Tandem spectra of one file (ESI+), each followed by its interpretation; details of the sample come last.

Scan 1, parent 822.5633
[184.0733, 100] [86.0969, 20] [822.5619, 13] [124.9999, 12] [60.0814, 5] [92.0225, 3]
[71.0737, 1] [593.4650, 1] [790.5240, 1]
Ion C46H81NO9P+, likely [M+H]+ of C46H80NO9P; structure open. Class: Glycerophospholipids. Confidence 0.91. RT = 629 s.
Annotated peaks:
- m/z 60.0814 C3H10N+
- m/z 86.0969 C5H12N+
- m/z 124.9999 C2H6O4P+
- m/z 184.0733 C5H15NO4P+
- m/z 822.5619 precursor

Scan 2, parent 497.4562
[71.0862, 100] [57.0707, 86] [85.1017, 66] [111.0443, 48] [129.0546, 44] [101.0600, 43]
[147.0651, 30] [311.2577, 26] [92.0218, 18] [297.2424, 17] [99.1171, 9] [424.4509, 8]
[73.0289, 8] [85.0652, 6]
The ion is C31H61O4+. Class: Fatty Acyls. Confidence 0.99. RT = 627 s.
Annotated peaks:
- m/z 57.0707 C4H9+
- m/z 71.0862 C5H11+
- m/z 73.0289 C3H5O2+
- m/z 85.0652 C5H9O+
- m/z 85.1017 C6H13+
- m/z 99.1171 C7H15+
- m/z 101.0600 C5H9O2+
- m/z 111.0443 C6H7O2+
- m/z 129.0546 C6H9O3+
- m/z 147.0651 C6H11O4+
- m/z 297.2424 C18H33O3+

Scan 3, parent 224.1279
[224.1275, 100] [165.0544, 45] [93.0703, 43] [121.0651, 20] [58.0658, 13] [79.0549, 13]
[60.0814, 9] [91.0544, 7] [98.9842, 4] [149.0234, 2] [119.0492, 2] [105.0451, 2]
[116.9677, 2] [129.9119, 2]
The ion is C12H18NO3+. Confidence 1.00. RT = 624 s.
Structure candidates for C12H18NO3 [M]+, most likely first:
- tyrosine betaine, C[N+](C)(C)C(Cc1ccc(O)cc1)C(=O)O (10%)
- C[N+](C)(C)CC(OC(=O)O)c1ccccc1 (in silico) (5%)
- other (85%)
Annotated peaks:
- m/z 58.0658 C3H8N+
- m/z 60.0814 C3H10N+
- m/z 79.0549 C6H7+
- m/z 91.0544 C7H7+
- m/z 93.0703 C7H9+
- m/z 119.0492 C8H7O+
- m/z 121.0651 C8H9O+
- m/z 165.0544 C9H9O3+ (C3H9N lost)
- m/z 224.1275 precursor

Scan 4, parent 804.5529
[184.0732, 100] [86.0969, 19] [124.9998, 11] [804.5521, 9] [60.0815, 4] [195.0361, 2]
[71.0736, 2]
phosphatidylcholine; PC 38:7; C46H78NO8P; [M+H]+. RT = 626 s.
Annotated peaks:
- m/z 86.0969 C5H12N+
- m/z 124.9998 C2H6O4P+
- m/z 184.0732 C5H15NO4P+
- m/z 804.5521 precursor

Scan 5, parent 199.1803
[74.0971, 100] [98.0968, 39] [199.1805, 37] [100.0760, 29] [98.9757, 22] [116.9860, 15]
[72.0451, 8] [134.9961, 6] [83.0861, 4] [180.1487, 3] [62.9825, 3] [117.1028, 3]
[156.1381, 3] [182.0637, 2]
Ion C11H23N2O+, likely [M+H]+ of C11H22N2O; structure open. Confidence 0.97. RT = 623 s.
Structure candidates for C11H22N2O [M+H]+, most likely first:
- 3-cyclohexyl-1,1-diethylurea, CCN(CC)C(=O)NC1CCCCC1 (14%)
- other (86%)
Annotated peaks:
- m/z 72.0451 C3H6NO+
- m/z 74.0971 C4H12N+
- m/z 98.0968 C6H12N+
- m/z 100.0760 C5H10NO+ (C6H13N lost)
- m/z 199.1805 precursor

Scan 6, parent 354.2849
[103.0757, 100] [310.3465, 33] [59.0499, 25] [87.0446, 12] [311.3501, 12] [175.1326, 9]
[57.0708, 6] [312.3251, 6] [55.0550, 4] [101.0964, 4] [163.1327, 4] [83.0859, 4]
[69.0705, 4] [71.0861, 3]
Ion C17H40NO6+, likely [M+NH4]+ of C17H36O6; structure open. Class: Organooxygen compounds. Confidence 0.91. RT = 623 s.
Structure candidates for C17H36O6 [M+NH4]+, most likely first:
- CCCCOCCOCCOCOCCOCCOCCCC (41%)
- other (59%)
Annotated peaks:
- m/z 55.0550 C4H7+
- m/z 57.0708 C4H9+
- m/z 59.0499 C3H7O+
- m/z 87.0446 C4H7O2+
- m/z 103.0757 C5H11O2+
- m/z 175.1326 C9H19O3+

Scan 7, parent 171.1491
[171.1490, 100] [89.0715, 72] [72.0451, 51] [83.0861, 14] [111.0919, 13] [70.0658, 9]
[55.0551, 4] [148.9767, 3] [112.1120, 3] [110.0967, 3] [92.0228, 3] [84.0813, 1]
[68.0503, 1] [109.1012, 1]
Ion C9H19N2O+, likely [M+H]+ of C9H18N2O; structure open. Confidence 0.92. RT = 629 s.
Structure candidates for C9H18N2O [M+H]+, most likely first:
- 3-Cyclohexyl-1,1-dimethylurea, CN(C)C(=O)NC1CCCCC1 (28%)
- other (72%)
Annotated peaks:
- m/z 55.0551 C4H7+
- m/z 70.0658 C4H8N+
- m/z 72.0451 C3H6NO+ (C6H13N lost)
- m/z 83.0861 C6H11+ (C3H8N2O lost)
- m/z 89.0715 C3H9N2O+ (C6H10 lost)
- m/z 110.0967 C7H12N+ (C2H7NO lost)
- m/z 111.0919 C6H11N2+ (C3H8O lost)
- m/z 112.1120 C7H14N+ (C2H5NO lost)
- m/z 171.1490 precursor

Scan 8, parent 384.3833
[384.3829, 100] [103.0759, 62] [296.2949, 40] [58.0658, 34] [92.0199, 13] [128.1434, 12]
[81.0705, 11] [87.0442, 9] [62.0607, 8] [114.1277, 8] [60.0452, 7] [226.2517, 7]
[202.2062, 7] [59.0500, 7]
The ion is C24H50NO2+. Confidence 0.97. RT = 620 s.
Annotated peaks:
- m/z 58.0658 C3H8N+
- m/z 59.0500 C3H7O+
- m/z 60.0452 C2H6NO+
- m/z 62.0607 C2H8NO+
- m/z 81.0705 C6H9+
- m/z 87.0442 C4H7O2+
- m/z 103.0759 C5H11O2+
- m/z 114.1277 C7H16N+
- m/z 128.1434 C8H18N+
- m/z 296.2949 C19H38NO+ (C5H12O lost)
- m/z 384.3829 precursor

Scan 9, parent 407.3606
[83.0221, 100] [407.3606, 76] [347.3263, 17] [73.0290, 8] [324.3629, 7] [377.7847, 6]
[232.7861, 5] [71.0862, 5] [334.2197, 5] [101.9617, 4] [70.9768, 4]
Not annotated. RT = 627 s

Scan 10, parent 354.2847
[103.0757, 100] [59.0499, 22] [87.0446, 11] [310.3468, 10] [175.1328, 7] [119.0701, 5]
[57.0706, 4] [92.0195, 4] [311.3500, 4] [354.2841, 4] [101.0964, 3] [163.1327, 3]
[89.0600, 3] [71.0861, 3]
Ion C17H40NO6+, likely [M+NH4]+ of C17H36O6; structure open. Class: Organooxygen compounds. Confidence 0.94. RT = 632 s.
Structure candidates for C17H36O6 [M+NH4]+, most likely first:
- CCCCOCCOCCOCOCCOCCOCCCC (42%)
- other (58%)
Annotated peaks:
- m/z 57.0706 C4H9+
- m/z 59.0499 C3H7O+
- m/z 87.0446 C4H7O2+
- m/z 103.0757 C5H11O2+
- m/z 119.0701 C5H11O3+
- m/z 175.1328 C9H19O3+
- m/z 354.2841 precursor

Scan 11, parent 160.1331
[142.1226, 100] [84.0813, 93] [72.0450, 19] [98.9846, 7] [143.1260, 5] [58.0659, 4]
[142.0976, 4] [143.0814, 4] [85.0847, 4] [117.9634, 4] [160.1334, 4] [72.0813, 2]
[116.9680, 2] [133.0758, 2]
The ion is C8H18NO2+. Confidence 1.00. RT = 621 s.
Annotated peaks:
- m/z 58.0659 C3H8N+
- m/z 72.0450 C3H6NO+ (C5H12O lost)
- m/z 84.0813 C5H10N+ (C3H8O2 lost)
- m/z 142.1226 C8H16NO+ (H2O lost)
- m/z 160.1334 precursor

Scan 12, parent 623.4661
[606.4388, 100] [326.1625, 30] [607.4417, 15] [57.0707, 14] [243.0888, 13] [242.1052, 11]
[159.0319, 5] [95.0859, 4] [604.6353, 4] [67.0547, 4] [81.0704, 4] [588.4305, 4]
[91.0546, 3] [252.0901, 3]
Unknown. RT = 623 s

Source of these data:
Source: Homo sapiens
MS platform: Q-Exactive MS
Study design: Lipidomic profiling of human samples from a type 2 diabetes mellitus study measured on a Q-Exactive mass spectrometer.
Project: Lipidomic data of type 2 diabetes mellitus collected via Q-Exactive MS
Keywords: metabolomics
